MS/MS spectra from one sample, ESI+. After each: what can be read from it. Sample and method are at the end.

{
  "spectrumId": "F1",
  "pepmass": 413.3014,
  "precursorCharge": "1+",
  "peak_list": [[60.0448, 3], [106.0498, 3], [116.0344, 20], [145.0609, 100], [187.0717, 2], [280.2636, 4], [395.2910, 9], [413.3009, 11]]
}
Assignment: Ion formula C22H41N2O5+; adduct and structure open. Retention time: 11.2 min.
Peaks:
  116.0344 C4H6NO3+
  145.0609 C5H9N2O3+
  395.2910 C22H39N2O4+ (loss of H2O)
  413.3009 C22H41N2O5+ (precursor)

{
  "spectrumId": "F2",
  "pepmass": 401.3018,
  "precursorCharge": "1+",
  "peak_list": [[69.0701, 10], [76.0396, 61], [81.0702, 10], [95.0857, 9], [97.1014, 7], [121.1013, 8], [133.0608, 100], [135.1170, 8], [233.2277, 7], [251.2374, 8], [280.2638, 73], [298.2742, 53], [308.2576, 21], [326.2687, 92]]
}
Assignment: Likely formula C21H40N2O5 ([M+H]+, ion C21H41N2O5+). Likely class: Carboxylic acids and derivatives. Retention time: 11.3 min.
Candidates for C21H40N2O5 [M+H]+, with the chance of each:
  0.11 CCCCCCCCCCCCCCC(O)CC(=O)NCC(=O)NCC(=O)O (in silico)
  0.89 none of these
Peaks:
  69.0701 C5H9+
  76.0396 C2H6NO2+
  81.0702 C6H9+
  95.0857 C7H11+
  97.1014 C7H13+
  121.1013 C9H13+
  133.0608 C4H9N2O3+
  135.1170 C10H15+
  251.2374 C17H31O+
  280.2638 C18H34NO+
  298.2742 C18H36NO2+
  326.2687 C19H36NO3+ (loss of C2H5NO2)

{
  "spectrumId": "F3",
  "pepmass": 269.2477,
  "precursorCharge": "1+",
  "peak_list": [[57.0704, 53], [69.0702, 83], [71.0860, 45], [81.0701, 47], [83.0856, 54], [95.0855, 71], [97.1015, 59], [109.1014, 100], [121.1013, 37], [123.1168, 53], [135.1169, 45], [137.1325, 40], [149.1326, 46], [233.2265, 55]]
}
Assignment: Ion formula C17H33O2+; adduct and structure open. Retention time: 11.2 min.
Peaks:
  57.0704 C4H9+
  69.0702 C5H9+
  71.0860 C5H11+
  81.0701 C6H9+
  83.0856 C6H11+
  95.0855 C7H11+
  97.1015 C7H13+
  109.1014 C8H13+
  121.1013 C9H13+
  123.1168 C9H15+
  135.1169 C10H15+
  137.1325 C10H17+
  233.2265 C17H29+ (loss of 2 H2O)

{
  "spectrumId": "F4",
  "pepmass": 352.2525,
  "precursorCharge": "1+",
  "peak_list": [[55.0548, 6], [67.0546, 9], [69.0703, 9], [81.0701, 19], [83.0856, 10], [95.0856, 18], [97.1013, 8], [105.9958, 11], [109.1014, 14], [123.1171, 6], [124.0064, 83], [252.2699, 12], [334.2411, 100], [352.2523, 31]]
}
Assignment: Likely formula C17H37NO4S ([M+H]+, ion C17H38NO4S+). Likely class: Organic sulfonic acids and derivatives. Retention time: 10.6 min.
Candidates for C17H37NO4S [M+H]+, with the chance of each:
  0.30 Capnine, CC(C)CCCCCCCCCCCC(O)C(N)CS(=O)(=O)O
  0.08 CCCCCCCCCCCCCCC(O)C(N)CS(=O)(=O)O (in silico)
  0.62 none of these
Peaks:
  55.0548 C4H7+
  67.0546 C5H7+
  69.0703 C5H9+
  81.0701 C6H9+
  83.0856 C6H11+
  95.0856 C7H11+
  97.1013 C7H13+
  105.9958 C2H4NO2S+
  109.1014 C8H13+
  123.1171 C9H15+
  124.0064 C2H6NO3S+
  334.2411 C17H36NO3S+ (loss of H2O)
  352.2523 C17H38NO4S+ (precursor)

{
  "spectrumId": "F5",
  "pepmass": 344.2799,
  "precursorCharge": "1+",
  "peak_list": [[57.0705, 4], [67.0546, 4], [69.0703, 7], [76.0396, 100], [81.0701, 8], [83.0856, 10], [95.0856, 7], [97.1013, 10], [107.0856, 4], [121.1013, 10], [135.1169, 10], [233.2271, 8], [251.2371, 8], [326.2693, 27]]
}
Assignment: Ion formula C19H38NO4+; adduct and structure open. Likely class: Carboxylic acids and derivatives. Retention time: 11.5 min.
Peaks:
  57.0705 C4H9+
  67.0546 C5H7+
  69.0703 C5H9+
  76.0396 C2H6NO2+
  81.0701 C6H9+
  83.0856 C6H11+
  95.0856 C7H11+
  97.1013 C7H13+
  107.0856 C8H11+
  121.1013 C9H13+
  135.1169 C10H15+
  233.2271 C17H29+
  251.2371 C17H31O+ (loss of C2H7NO3)
  326.2693 C19H36NO3+ (loss of H2O)

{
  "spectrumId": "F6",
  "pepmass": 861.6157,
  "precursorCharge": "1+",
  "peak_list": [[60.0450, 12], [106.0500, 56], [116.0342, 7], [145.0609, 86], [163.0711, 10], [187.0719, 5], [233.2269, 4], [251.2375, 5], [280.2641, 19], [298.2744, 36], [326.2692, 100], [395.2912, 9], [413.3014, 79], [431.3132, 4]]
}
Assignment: Ion formula C44H85N4O12+; adduct and structure open. Likely class: Carboxylic acids and derivatives. Retention time: 11.2 min.
Peaks:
  60.0450 C2H6NO+
  106.0500 C3H8NO3+
  116.0342 C4H6NO3+
  145.0609 C5H9N2O3+
  163.0711 C5H11N2O4+
  187.0719 C7H11N2O4+
  233.2269 C17H29+
  251.2375 C17H31O+
  280.2641 C18H34NO+
  298.2744 C18H36NO2+
  326.2692 C19H36NO3+
  395.2912 C22H39N2O4+
  413.3014 C22H41N2O5+
  431.3132 C22H43N2O6+

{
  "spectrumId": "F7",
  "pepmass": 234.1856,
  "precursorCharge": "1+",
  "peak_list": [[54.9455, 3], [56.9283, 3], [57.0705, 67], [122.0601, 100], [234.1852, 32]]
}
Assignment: Likely formula C15H23NO ([M+H]+, ion C15H24NO+). Retention time: 11.0 min.
Peaks:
  57.0705 C4H9+
  122.0601 C7H8NO+
  234.1852 C15H24NO+ (precursor)

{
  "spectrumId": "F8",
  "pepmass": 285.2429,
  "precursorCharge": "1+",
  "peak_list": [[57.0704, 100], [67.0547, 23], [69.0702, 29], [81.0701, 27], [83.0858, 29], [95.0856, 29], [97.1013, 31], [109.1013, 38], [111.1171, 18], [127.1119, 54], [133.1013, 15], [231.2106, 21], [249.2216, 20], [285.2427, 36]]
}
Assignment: Ion formula C17H33O3+; adduct and structure open. Retention time: 11.3 min.
Peaks:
  57.0704 C4H9+
  67.0547 C5H7+
  69.0702 C5H9+
  81.0701 C6H9+
  83.0858 C6H11+
  95.0856 C7H11+
  97.1013 C7H13+
  109.1013 C8H13+
  111.1171 C8H15+
  127.1119 C8H15O+
  133.1013 C10H13+
  231.2106 C17H27+ (loss of 3 H2O)
  249.2216 C17H29O+ (loss of 2 H2O)
  285.2427 C17H33O3+ (precursor)

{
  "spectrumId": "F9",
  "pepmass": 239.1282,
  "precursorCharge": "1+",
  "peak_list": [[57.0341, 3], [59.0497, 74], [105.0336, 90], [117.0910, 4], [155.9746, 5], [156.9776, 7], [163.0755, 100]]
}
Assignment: Likely formula C13H18O4 ([M+H]+, ion C13H19O4+). Retention time: 7.8 min.
Candidates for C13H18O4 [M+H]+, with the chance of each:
  0.14 2-[2-(2-methoxyethoxy)ethoxy]-1-phenylethanone, COCCOCCOCC(=O)c1ccccc1
  0.09 1-(2-hydroxypropoxy)propan-2-yl benzoate, CC(O)COCC(C)OC(=O)c1ccccc1
  0.77 none of these
Peaks:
  59.0497 C3H7O+
  105.0336 C7H5O+
  163.0755 C10H11O2+ (loss of C3H8O2)

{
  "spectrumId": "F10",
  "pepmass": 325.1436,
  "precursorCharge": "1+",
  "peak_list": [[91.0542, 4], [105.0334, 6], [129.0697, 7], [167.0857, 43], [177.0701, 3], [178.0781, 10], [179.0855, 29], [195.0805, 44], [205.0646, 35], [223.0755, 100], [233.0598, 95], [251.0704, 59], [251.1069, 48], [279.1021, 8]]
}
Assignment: Likely formula C20H20O4 ([M+H]+, ion C20H21O4+). Retention time: 11.0 min.
Candidates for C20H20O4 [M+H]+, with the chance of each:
  0.34 diethyl (E)-2,3-diphenylbut-2-enedioate, CCOC(=O)C(=C(C(=O)OCC)c1ccccc1)c1ccccc1
  0.66 none of these
Peaks:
  91.0542 C7H7+
  105.0334 C7H5O+
  129.0697 C10H9+
  167.0857 C13H11+
  178.0781 C14H10+•
  179.0855 C14H11+
  195.0805 C14H11O+
  205.0646 C15H9O+
  223.0755 C15H11O2+
  251.0704 C16H11O3+ (loss of C4H10O)
  251.1069 C17H15O2+ (loss of C3H6O2)
  279.1021 C18H15O3+ (loss of C2H6O)

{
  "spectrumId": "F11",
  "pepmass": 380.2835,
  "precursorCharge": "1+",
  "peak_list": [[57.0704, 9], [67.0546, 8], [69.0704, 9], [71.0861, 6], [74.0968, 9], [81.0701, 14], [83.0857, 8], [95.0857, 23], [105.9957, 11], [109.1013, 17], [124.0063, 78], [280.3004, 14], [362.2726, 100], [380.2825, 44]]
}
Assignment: Likely formula C19H41NO4S ([M+H]+, ion C19H42NO4S+). Likely class: Organic sulfonic acids and derivatives. Retention time: 11.1 min.
Candidates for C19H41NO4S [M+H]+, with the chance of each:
  0.09 CCCCCCCCCCCCCCCCC(O)C(N)CS(=O)(=O)O (in silico)
  0.03 CCCCCCCCCCCCCCCC(O)CC(N)CS(=O)(=O)O (in silico)
  0.88 none of these
Peaks:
  57.0704 C4H9+
  67.0546 C5H7+
  69.0704 C5H9+
  71.0861 C5H11+
  74.0968 C4H12N+
  81.0701 C6H9+
  83.0857 C6H11+
  95.0857 C7H11+
  105.9957 C2H4NO2S+
  109.1013 C8H13+
  124.0063 C2H6NO3S+
  280.3004 C19H38N+ (loss of H4O4S)
  362.2726 C19H40NO3S+ (loss of H2O)
  380.2825 C19H42NO4S+ (precursor)

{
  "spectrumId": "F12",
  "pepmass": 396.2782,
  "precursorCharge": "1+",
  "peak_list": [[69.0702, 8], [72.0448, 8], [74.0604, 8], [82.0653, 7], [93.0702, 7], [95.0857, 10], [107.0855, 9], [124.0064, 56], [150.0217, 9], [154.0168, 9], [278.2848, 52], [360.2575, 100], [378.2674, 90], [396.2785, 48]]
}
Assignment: Likely formula C19H41NO5S ([M+H]+, ion C19H42NO5S+). Likely class: Organic sulfonic acids and derivatives. Retention time: 10.6 min.
Candidates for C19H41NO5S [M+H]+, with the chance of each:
  0.15 CCCCCCCCCCCCCCC(O)CC(O)C(N)CS(=O)(=O)O (in silico)
  0.05 CCCCCCCCCCCCCCCC(O)C(O)C(N)CS(=O)(=O)O (in silico)
  0.80 none of these
Peaks:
  69.0702 C5H9+
  72.0448 C3H6NO+
  74.0604 C3H8NO+
  82.0653 C5H8N+
  93.0702 C7H9+
  95.0857 C7H11+
  107.0855 C8H11+
  124.0064 C2H6NO3S+
  150.0217 C4H8NO3S+
  154.0168 C3H8NO4S+
  360.2575 C19H38NO3S+ (loss of 2 H2O)
  378.2674 C19H40NO4S+ (loss of H2O)
  396.2785 C19H42NO5S+ (precursor)

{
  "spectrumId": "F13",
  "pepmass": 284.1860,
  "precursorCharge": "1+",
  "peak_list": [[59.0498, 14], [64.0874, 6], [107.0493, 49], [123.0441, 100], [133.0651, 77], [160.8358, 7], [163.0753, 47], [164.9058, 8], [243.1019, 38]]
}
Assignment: Ion formula C15H26NO4+; adduct and structure open. Retention time: 7.9 min.
Candidates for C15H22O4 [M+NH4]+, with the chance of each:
  0.18 2-[[4-(2-propan-2-yloxyethoxymethyl)phenoxy]methyl]oxirane, CC(C)OCCOCc1ccc(OCC2CO2)cc1
  0.82 none of these
Peaks:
  59.0498 C3H7O+
  107.0493 C7H7O+
  123.0441 C7H7O2+
  133.0651 C9H9O+

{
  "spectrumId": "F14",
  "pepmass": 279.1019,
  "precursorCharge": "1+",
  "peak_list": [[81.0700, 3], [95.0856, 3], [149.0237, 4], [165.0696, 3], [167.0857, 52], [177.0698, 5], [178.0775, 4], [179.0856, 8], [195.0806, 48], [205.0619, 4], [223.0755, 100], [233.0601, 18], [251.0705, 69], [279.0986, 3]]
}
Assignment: Ion formula C18H15O3+; adduct and structure open. Retention time: 11.0 min.
Peaks:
  149.0237 C8H5O3+
  167.0857 C13H11+
  177.0698 C14H9+
  179.0856 C14H11+
  195.0806 C14H11O+ (loss of C4H4O2)
  223.0755 C15H11O2+ (loss of C3H4O)
  233.0601 C16H9O2+ (loss of C2H6O)
  251.0705 C16H11O3+ (loss of C2H4)
  279.0986 C18H15O3+ (precursor)

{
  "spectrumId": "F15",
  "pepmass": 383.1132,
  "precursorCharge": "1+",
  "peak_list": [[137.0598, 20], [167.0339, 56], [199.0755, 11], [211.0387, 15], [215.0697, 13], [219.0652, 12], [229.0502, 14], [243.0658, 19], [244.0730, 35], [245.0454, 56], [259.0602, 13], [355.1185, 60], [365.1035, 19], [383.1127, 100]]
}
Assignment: Ion formula C21H19O7+; adduct and structure open. Retention time: 6.9 min.
Peaks:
  137.0598 C8H9O2+
  167.0339 C8H7O4+
  199.0755 C13H11O2+
  211.0387 C13H7O3+
  215.0697 C13H11O3+
  219.0652 C12H11O4+
  229.0502 C13H9O4+
  243.0658 C14H11O4+
  244.0730 C14H12O4+•
  245.0454 C13H9O5+
  259.0602 C14H11O5+
  355.1185 C20H19O6+ (loss of CO)
  383.1127 C21H19O7+ (precursor)

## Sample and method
Organism or sample type: Alistipes finegoldii
MS platform: Q Exactive
This injection: material: bacterial culture; medium: PBS 1x enriched with chemical compounds; method: reverse phase C18, positive mode, Q Exactive; time: 72 h; extract: methanol-water 1:1; setting: anaerobic
Data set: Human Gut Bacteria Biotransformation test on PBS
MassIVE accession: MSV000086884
